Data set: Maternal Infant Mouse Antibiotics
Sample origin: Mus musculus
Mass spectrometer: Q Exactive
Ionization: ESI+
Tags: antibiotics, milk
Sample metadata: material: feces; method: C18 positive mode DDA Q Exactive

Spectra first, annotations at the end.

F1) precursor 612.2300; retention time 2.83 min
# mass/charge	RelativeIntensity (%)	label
70.0655	7
81.0338	12	C5H5O+
86.0966	4
106.0654	6
107.0494	10	C7H7O+
145.0651	11	C10H9O+
167.0706	34	C9H11O3+
173.0600	52	C11H9O2+
174.0639	4
187.0756	4	C12H11O2+
190.0628	12	C11H10O3+•
203.0706	4	C12H11O3+
205.0863	100	C12H13O3+
206.0896	14
217.0864	29	C13H13O3+
218.0895	4
219.1021	4	C13H15O3+
235.0970	21	C13H15O4+
247.0969	5	C14H15O4+
265.1075	25	C14H17O5+
330.1105	4
401.1604	4
F2) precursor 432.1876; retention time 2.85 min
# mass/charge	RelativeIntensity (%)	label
70.0656	3
85.0287	3
86.0967	2
88.0395	3
116.0709	3
120.0810	3
123.0443	10	C7H7O2+
145.0287	27	C9H5O2+
147.0444	7	C9H7O2+
160.0761	3
161.0601	5	C10H9O2+
177.0550	100	C10H9O3+
178.0583	6
203.1069	56	C13H15O2+
204.1104	8
221.1177	37	C13H17O3+
222.1210	6
227.1073	3
239.1283	51	C13H19O4+
240.1316	6
336.1239	3
353.1505	3
F3) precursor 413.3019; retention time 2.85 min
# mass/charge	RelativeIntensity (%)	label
69.0704	2
70.0656	22	C4H8N+
72.0812	5	C4H10N+
86.0967	47	C5H12N+
109.1015	2
116.0709	100	C5H10NO2+
117.0740	4
285.1275	2
395.2914	5	C22H39N2O4+ (H2O lost)
413.3008	2	precursor
F4) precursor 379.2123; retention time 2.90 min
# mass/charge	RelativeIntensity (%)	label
81.0702	9	C6H9+
93.0701	13	C7H9+
95.0857	13	C7H11+
97.0650	17	C6H9O+
105.0702	9	C8H9+
109.1014	9	C8H13+
121.0650	100	C8H9O+
123.0806	13	C8H11O+
135.0807	10	C9H11O+
145.1014	13	C11H13+
147.1170	23	C11H15+
157.1015	14	C12H13+
160.0430	11
238.2170	9
267.1750	14	C19H23O+
268.1827	10	C19H24O+•
279.1745	17	C20H23O+
297.1855	11	C20H25O2+ (CH6O4 lost)
307.1698	16	C21H23O2+ (H8O4 lost)
325.1807	19	C21H25O3+ (3 H2O lost)
343.1913	20	C21H27O4+ (2 H2O lost)
379.2119	61	precursor
F5) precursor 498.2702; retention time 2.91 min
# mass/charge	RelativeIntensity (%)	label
70.0655	8
81.0702	9	C6H9+
85.0287	9	C4H5O2+
86.0967	12
95.0857	7	C7H11+
97.0650	26	C6H9O+
109.0650	17	C7H9O+
116.0707	11
121.1014	7	C9H13+
126.0222	21
136.0759	8
141.0184	11	C6H5O4+
145.1016	7	C11H13+
146.0603	47
160.0429	6
174.0552	15	C10H8NO2+
177.0547	8	C10H9O3+
192.0657	12	C10H10NO3+
269.1904	12	C19H25O+
287.2010	26	C19H27O2+
305.2116	100	C19H29O3+
306.2153	22
F6) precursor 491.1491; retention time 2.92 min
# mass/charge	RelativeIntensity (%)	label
72.0812	6	C4H10N+
117.0337	2
119.0494	5	C8H7O+
126.0222	3
145.0287	25	C9H5O2+
145.0610	2
146.0321	2
147.0443	97	C9H7O2+
148.0477	10
177.0549	100	C10H9O3+
178.0583	10
218.1180	4	C13H16NO2+
235.1446	6	C13H19N2O2+
248.1287	5	C14H18NO3+
250.1442	4	C14H20NO3+
265.1552	9	C14H21N2O3+
267.1707	3
315.1015	6
345.1121	14
346.1156	2
F7) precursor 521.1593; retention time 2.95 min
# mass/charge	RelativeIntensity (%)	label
117.0337	2
145.0286	31	C9H5O2+
146.0320	3
177.0549	100	C10H9O3+
178.0582	10
248.1284	3
265.1550	5	C14H21N2O3+
345.1119	5
F8) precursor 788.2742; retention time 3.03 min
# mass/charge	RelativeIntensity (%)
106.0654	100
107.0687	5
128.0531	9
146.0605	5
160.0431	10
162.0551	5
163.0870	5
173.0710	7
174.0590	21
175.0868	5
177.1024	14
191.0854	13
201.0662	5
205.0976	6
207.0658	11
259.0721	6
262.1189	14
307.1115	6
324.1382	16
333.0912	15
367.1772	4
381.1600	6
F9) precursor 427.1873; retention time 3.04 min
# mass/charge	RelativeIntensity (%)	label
72.0812	5	C4H10N+
89.1075	6	C4H13N2+
145.0287	22	C9H5O2+
163.0393	22	C9H7O3+
164.0427	2
177.0549	100	C10H9O3+
178.0583	11
234.1130	3
248.1286	6	C14H18NO3+
251.1395	17	C13H19N2O3+
252.1432	2
265.1552	40	C14H21N2O3+
266.1587	6
F10) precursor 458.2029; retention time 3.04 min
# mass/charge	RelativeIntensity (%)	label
72.0812	9
86.0967	8
89.1075	8
116.0709	7
126.0222	4
141.0186	7	C6H5O4+
145.0287	24	C9H5O2+
146.0321	4
151.0757	90	C9H11O2+
152.0790	9
175.0759	4
177.0549	100	C10H9O3+
178.0583	19
193.0500	6	C10H9O4+
229.1227	4
247.1333	38	C15H19O3+
248.1382	5
265.1438	23	C15H21O4+
265.1556	15
266.1592	4
281.1501	19
282.1536	7
F11) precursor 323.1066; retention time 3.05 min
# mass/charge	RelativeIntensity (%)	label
87.0265	21	C4H7S+
95.0493	6	C6H7O+
100.0395	16	C4H6NO2+
102.0374	5	C4H8NS+
104.0530	7	C4H10NS+
105.0337	86	C7H5O+
106.0370	6
109.0650	5	C7H9O+
115.0214	7	C5H7OS+
128.0531	100	C6H10NS+
129.0564	6
133.0320	4
146.0641	10	C6H12NOS+
162.0553	46	C9H8NO2+
173.0713	13	C10H9N2O+
174.0587	74	C7H12NO2S+
175.0622	6
191.0818	15	C10H11N2O2+
277.1010	32	C14H17N2O2S+ (CH2O2 lost)
278.1040	5
305.0960	14	C15H17N2O3S+ (H2O lost)
323.1066	52	precursor
F12) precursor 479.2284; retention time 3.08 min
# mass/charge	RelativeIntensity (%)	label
73.0288	3
83.0494	2
85.0287	10	C4H5O2+
97.0650	53	C6H9O+
98.0684	3
109.0650	23	C7H9O+
113.0235	7	C5H5O3+
123.0807	3
131.0342	2
141.0185	22	C6H5O4+
159.0291	4
227.1434	2
239.1800	2
267.1748	5	C19H23O+
285.1854	13	C19H25O2+
286.1887	3
303.1960	100	C19H27O3+
304.1993	20
F13) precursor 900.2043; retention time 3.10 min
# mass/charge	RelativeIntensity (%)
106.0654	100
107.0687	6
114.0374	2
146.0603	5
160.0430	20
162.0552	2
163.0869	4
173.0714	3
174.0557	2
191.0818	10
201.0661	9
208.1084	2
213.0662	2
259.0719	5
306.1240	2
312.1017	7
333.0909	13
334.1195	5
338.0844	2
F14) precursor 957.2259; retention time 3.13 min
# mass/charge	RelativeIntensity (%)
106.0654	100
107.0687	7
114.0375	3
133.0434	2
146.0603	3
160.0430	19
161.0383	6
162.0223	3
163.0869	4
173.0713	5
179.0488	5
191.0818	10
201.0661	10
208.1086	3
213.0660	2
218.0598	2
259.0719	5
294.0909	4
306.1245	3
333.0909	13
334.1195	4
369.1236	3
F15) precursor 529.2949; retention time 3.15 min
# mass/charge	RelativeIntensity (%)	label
119.0858	8	C9H11+
126.0222	26	C2H8NO3S+
173.0966	2
183.1172	2
199.1485	5	C15H19+
208.0643	2
209.1329	100
210.1362	16
215.1436	2
223.1487	3
227.1435	8	C16H19O+
275.1799	3
293.1906	2
315.2113	7
333.2220	20
334.2253	5
351.2326	19
352.2360	4
369.2433	3
476.2475	13	C26H38NO5S+ (2 H2O + NH3 lost)
477.2506	4
494.2579	3
F16) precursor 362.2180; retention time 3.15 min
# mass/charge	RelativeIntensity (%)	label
69.0704	5	C5H9+
73.0288	35
79.0546	10	C6H7+
81.0702	9	C6H9+
93.0701	10	C7H9+
97.0287	7	C5H5O2+
97.0650	10	C6H9O+
107.0857	7	C8H11+
109.0650	8	C7H9O+
115.0392	11	C5H7O3+
125.0600	17	C7H9O2+
133.0498	5
133.1015	11	C10H13+
135.1171	100	C10H15+
136.1204	10
139.0756	13	C8H11O2+
149.1328	10	C11H17+
159.1171	5	C12H15+
177.1277	20	C12H17O+
195.1383	77	C12H19O2+
196.1416	9
291.1959	7
F17) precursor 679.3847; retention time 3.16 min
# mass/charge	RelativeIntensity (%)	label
81.0702	17	C6H9+
107.0858	9	C8H11+
116.0708	8	C5H10NO2+
121.1015	8	C9H13+
126.0222	100	C2H8NO3S+
133.1015	7	C10H13+
135.1171	14	C10H15+
147.1172	12	C11H15+
149.1329	11	C11H17+
159.1173	8	C12H15+
161.1328	19	C12H17+
175.1485	14	C13H19+
177.1279	7	C12H17O+
181.0497	12	C9H9O4+
201.1642	20	C15H21+
208.0642	18	C7H14NO4S+
215.1800	13	C16H23+
235.0970	13	C13H15O4+
321.2588	7	C24H33+
339.2690	16	C24H35O+
464.2840	70
465.2873	21
F18) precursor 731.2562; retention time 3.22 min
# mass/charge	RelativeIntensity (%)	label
87.0265	2
106.0654	100	C7H8N+
107.0687	7
114.0375	3
146.0603	4
160.0430	19	C6H10NO2S+
163.0870	6	C9H11N2O+
173.0713	5	C10H9N2O+
178.0866	9	C10H12NO2+
191.0816	4	C10H11N2O2+
200.0380	6	C8H10NO3S+
201.0661	13
206.0818	6	C11H12NO3+
213.0663	3
217.0643	3
223.1082	10	C11H15N2O3+
232.0644	3
249.0909	9
259.0715	4
333.0910	13
334.1196	4
382.1435	3
F19) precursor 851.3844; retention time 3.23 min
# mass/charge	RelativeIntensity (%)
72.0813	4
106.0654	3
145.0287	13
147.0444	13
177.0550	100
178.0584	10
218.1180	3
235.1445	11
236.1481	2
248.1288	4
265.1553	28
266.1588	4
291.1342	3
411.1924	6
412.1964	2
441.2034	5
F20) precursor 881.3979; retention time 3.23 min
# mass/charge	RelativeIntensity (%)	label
72.0812	3
89.1075	2
145.0287	16	C9H5O2+
177.0549	100	C10H9O3+
178.0582	9
248.1285	5	C14H18NO3+
265.1551	39	C14H21N2O3+
266.1586	5
291.1344	4
441.2028	8	C24H29N2O6+
F21) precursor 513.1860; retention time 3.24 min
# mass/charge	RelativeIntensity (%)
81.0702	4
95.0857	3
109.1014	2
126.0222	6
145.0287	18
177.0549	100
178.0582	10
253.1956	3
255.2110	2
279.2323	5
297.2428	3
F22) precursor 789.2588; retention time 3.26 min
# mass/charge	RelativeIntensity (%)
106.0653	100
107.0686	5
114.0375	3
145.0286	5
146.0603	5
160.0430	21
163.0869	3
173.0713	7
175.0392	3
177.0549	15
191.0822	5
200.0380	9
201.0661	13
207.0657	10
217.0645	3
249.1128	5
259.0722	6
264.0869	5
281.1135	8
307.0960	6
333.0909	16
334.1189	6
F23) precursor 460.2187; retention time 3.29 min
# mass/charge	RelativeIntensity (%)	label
81.0702	4
84.0447	5
85.0286	4	C4H5O2+
95.0857	5	C7H11+
116.0709	5
120.0811	7
121.1015	4
123.0443	45	C7H7O2+
126.0222	6
130.0502	13
147.0443	5	C9H7O2+
148.0608	9
149.0600	15	C9H9O2+
163.0757	17	C10H11O2+
221.1542	7	C14H21O2+
228.0481	6
231.1385	4
249.1490	100	C15H21O3+
250.1524	16
267.1597	63	C15H23O4+
268.1631	11
273.1488	5
F24) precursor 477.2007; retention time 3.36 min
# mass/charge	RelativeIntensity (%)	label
70.0655	19	C4H8N+
74.0604	17	C3H8NO+
81.0702	17	C6H9+
85.1014	13	C6H13+
86.0967	26	C5H12N+
93.0701	17	C7H9+
95.0857	22	C7H11+
99.0808	12	C6H11O+
107.0857	18	C8H11+
109.1015	21	C8H13+
113.0964	13	C7H13O+
116.0708	88	C5H10NO2+
119.0858	16	C9H11+
120.0810	72	C8H10N+
121.1014	12	C9H13+
126.0222	25
137.0965	18	C9H13O+
152.0708	16	C8H10NO2+
249.1852	34	C16H25O2+
267.1959	54
285.2070	14
477.2007	100	precursor
F25) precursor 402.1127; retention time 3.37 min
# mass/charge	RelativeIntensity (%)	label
67.0546	12	C5H7+
72.0812	16	C4H10N+
81.0702	18	C6H9+
84.0446	10	C4H6NO+
85.0287	17	C4H5O2+
93.0701	16	C7H9+
95.0857	19	C7H11+
105.0701	9	C8H9+
107.0858	10	C8H11+
109.1014	13	C8H13+
121.1014	17	C9H13+
126.0222	39	C2H8NO3S+
130.0502	53	C5H8NO3+
133.1015	9	C10H13+
135.1172	15	C10H15+
147.1173	9	C11H15+
167.0705	9	C9H11O3+
221.1542	10
228.0482	100	C13H10NOS+
229.0515	14
274.0536	23	C14H12NO3S+
289.1415	11

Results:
F1 (612.2300): Likely formula C28H34O14 ([M+NH4]+, ion C28H38NO14+). Class: Lignan glycosides.
Candidates for C28H34O14 [M+NH4]+, with the chance of each: COc1cc(C2OCC3C(c4cc(OC)c(OC5OC(C(=O)O)C(O)C(O)C5O)c(OC)c4)OCC23)cc(OC)c1O (in silico) (0.10); not listed (0.90)
F2 (432.1876): Likely formula C19H26O10 ([M+NH4]+, ion C19H30NO10+).
F3 (413.3019): Tentative composition C22H41N2O5+.
F4 (379.2123): Likely formula C21H30O6 ([M+H]+, ion C21H31O6+). Class: Steroids and steroid derivatives.
Candidates for C21H30O6 [M+H]+, with the chance of each: CC12CCC(=O)C=C1CCC1C2C(O)CC2(C)C1CCC2(O)C(=O)C(O)O (0.14); 18-hydroxycortisol, CC12CCC(=O)C=C1CCC1C2C(O)CC2(CO)C1CCC2(O)C(=O)CO (0.08); CC12CCC(=O)C=C1CC(O)C1C2C(O)CC2(C)C1CCC2(O)C(=O)CO (0.05); CC12CCC(=O)C=C1CCC1C2C(O)CC23COC(O)(CO)C2(O)CCC13 (0.05); CC12CCC(=O)C=C1CCC1C2C(O)CC2(C)C(O)(C(=O)CO)CCC12O (0.04); not listed (0.64)
F5 (498.2702): Composition C25H40NO9+; not identified further. Class: Steroids and steroid derivatives.
F6 (491.1491): Likely formula C23H26N2O8S ([M+H]+, ion C23H27N2O8S+). Class: Cinnamic acids and derivatives.
Candidates for C23H26N2O8S [M+H]+, with the chance of each: COc1cc(C=CC(=O)NCCCCNC(=O)C=Cc2ccc(OS(=O)(=O)O)cc2)ccc1O (in silico) (0.17); COc1cc(C=CC(=O)N(CCCCN)C(=O)C=Cc2ccc(OS(=O)(=O)O)cc2)ccc1O (in silico) (0.03); not listed (0.80)
F7 (521.1593): Likely formula C24H28N2O9S ([M+H]+, ion C24H29N2O9S+). Class: Cinnamic acids and derivatives.
Candidates for C24H28N2O9S [M+H]+, with the chance of each: COc1cc(C=CC(=O)NCCCCNC(=O)C=Cc2ccc(OS(=O)(=O)O)c(OC)c2)ccc1O (in silico) (0.14); not listed (0.86)
F8 (788.2742): Unassigned.
F9 (427.1873): Likely formula C23H26N2O6 ([M+H]+, ion C23H27N2O6+). Class: Phenols.
Candidates for C23H26N2O6 [M+H]+, with the chance of each: COc1cc(C=CC(=O)NCCCCNC(=O)C=Cc2ccc(O)c(O)c2)ccc1O (in silico) (0.20); not listed (0.80)
F10 (458.2029): Likely formula C21H28O10 ([M+NH4]+, ion C21H32NO10+).
F11 (323.1066): Likely formula C15H18N2O4S ([M+H]+, ion C15H19N2O4S+).
Candidates for C15H18N2O4S [M+H]+, with the chance of each: CC1(C)SC(CNC(=O)C(=O)c2ccccc2)NC1C(=O)O (in silico) (0.22); not listed (0.78)
F12 (479.2284): Likely formula C25H34O9 ([M+H]+, ion C25H35O9+). Class: Steroids and steroid derivatives.
Candidates for C25H34O9 [M+H]+, with the chance of each: 4-Hadg, CC12CCC3C(CCC4=C(OC5OC(C(=O)O)C(O)C(O)C5O)C(=O)CCC43C)C1CCC2=O (0.07); CC12CCC(=O)C=C1CCC1C2CCC2(C)C(OC3OC(C(=O)O)C(O)C(O)C3O)C(=O)CC12 (in silico) (0.03); not listed (0.90)
F13 (900.2043): Unknown.
F14 (957.2259): Unassigned.
F15 (529.2949): Likely formula C26H41NO7S ([M+NH4]+, ion C26H45N2O7S+).
F16 (362.2180): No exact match. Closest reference: 2-[2-[(Z)-pent-2-enyl]-3-[3,4,5-trihydroxy-6-(hydroxymethyl)oxan-2-yl]oxycyclopentyl]acetic acid, CCC=CCC1C(CC(=O)O)CCC1OC1OC(CO)C(O)C(O)C1O ([M+NH4]+ 392.2279), shifted by -30.0106 (-CH2O). Likely C17H28O7, observed as [M+NH4]+. The link is tentative.
F17 (679.3847): Likely formula C32H55NO11S ([M+NH4]+, ion C32H59N2O11S+). Class: Steroids and steroid derivatives.
Candidates for C32H55NO11S [M+NH4]+, with the chance of each: CC(CCC(=O)NCCS(=O)(=O)O)C1CCC2C3C(O)CC4CC(OC5OC(CO)C(O)C(O)C5O)CCC4(C)C3CCC12C (in silico) (0.09); CC(CCC(=O)NCCS(=O)(=O)O)C1CCC2C3C(OC4OC(CO)C(O)C(O)C4O)CC4CC(O)CCC4(C)C3CCC12C (in silico) (0.03); not listed (0.88)
F18 (731.2562): Composition C33H43N6O9S2+; not identified further. Class: Carboxylic acids and derivatives.
F19 (851.3844): No confident match or formula.
F20 (881.3979): Composition C48H57N4O12+; not identified further. Class: Cinnamic acids and derivatives.
Candidates for C24H28N2O6 [2M+H]+, with the chance of each: Diferuloyl putrescine, COc1cc(C=CC(=O)NCCCCNC(=O)C=Cc2ccc(O)c(OC)c2)ccc1O (0.30); not listed (0.70)
F21 (513.1860): No annotation.
F22 (789.2588): Unassigned.
F23 (460.2187): Likely formula C21H30O10 ([M+NH4]+, ion C21H34NO10+).
F24 (477.2007): Likely formula C25H30N2O6 ([M+Na]+, ion C25H30N2NaO6+). Class: Cinnamic acids and derivatives. This ion alone may not settle the call.
F25 (402.1127): Formula C19H19N3O5S ([M+H]+), rings plus double bonds: 12. No structure assigned.
